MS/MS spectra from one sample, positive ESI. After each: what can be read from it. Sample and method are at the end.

{"spectrum": "S1", "precursor_mz": 148.0599, "charge": "1+", "collision_energy": 35, "peak_mz": [84.0448, 85.0480, 102.0551, 130.0497, 131.0531, 148.0601], "rel_int": [100, 6, 36, 25, 7, 6], "ion": ["C4H6NO+ loss of CH2O2 + H2O", "", "C4H8NO2+ loss of CH2O2", "C5H8NO3+ loss of H2O", "", "C5H10NO4+ precursor"]}
Assignment: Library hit: glutamic acid; C5H9NO4; [M+H]+; NC(CCC(=O)O)C(=O)O. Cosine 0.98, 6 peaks. Elutes at 422 s.

{"spectrum": "S2", "precursor_mz": 296.0648, "charge": "1+", "collision_energy": 35, "peak_mz": [86.0968, 104.1071, 236.9918, 296.0656], "rel_int": [24, 100, 13, 3], "ion": ["C5H12N+", "C5H14NO+ choline", "C5H11KO6P+ (piece *CCOP(=O)([O-])OCC(O)CO)", "C8H20KNO6P+ precursor"]}
Assignment: [M+K]+ of C8H20NO6P: Glycero-3-phosphocholine, C[N+](C)(C)CCOP(=O)([O-])OCC(O)CO. Estimated probability 0.95. Elutes at 413 s.
Ranked candidates for C8H20NO6P [M+K]+: Glycero-3-phosphocholine, C[N+](C)(C)CCOP(=O)([O-])OCC(O)CO, p=0.95; something else, p=0.05

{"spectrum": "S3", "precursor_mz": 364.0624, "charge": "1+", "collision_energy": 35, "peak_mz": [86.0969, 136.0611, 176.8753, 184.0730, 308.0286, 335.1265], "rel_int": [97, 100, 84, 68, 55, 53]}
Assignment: Not annotated. Elutes at 416 s.

{"spectrum": "S4", "precursor_mz": 258.1091, "charge": "1+", "collision_energy": 35, "peak_mz": [60.0814, 86.0968, 104.1071, 124.9997, 184.0730, 258.1094], "rel_int": [3, 10, 100, 15, 12, 4], "ion": ["C3H10N+ loss of C5H11O6P", "C5H12N+ loss of C3H9O6P", "C5H14NO+ loss of C3H7O5P", "C2H6O4P+ loss of C6H15NO2", "C5H15NO4P+ loss of C3H6O2", "C8H21NO6P+ precursor"]}
Assignment: Glycero-3-phosphocholine, C8H21NO6P, [M]+, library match (level 2). SMILES C[N+](C)(C)CCOP(=O)(O)OCC(O)CO. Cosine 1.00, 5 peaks. Elutes at 413 s.

{"spectrum": "S5", "precursor_mz": 104.1071, "charge": "1+", "collision_energy": 35, "peak_mz": [57.0794, 58.0657, 60.0814, 62.9296, 86.0514, 86.0603, 87.0548, 104.1071], "rel_int": [1, 9, 13, 1, 3, 2, 1, 100], "ion": ["", "C3H8N+ loss of C2H6O", "C3H10N+ loss of C2H4O", "", "", "", "", "C5H14NO+ precursor"]}
Assignment: The ion is C5H14NO+. May be an in-source fragment. Estimated probability 0.92. Elutes at 413 s.

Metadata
Organism or sample type: Mus musculus
Instrument: Thermo Q Exactive Orbitrap
Genotype: wild type
Method: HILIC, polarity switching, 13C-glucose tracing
Material: placenta
Sample: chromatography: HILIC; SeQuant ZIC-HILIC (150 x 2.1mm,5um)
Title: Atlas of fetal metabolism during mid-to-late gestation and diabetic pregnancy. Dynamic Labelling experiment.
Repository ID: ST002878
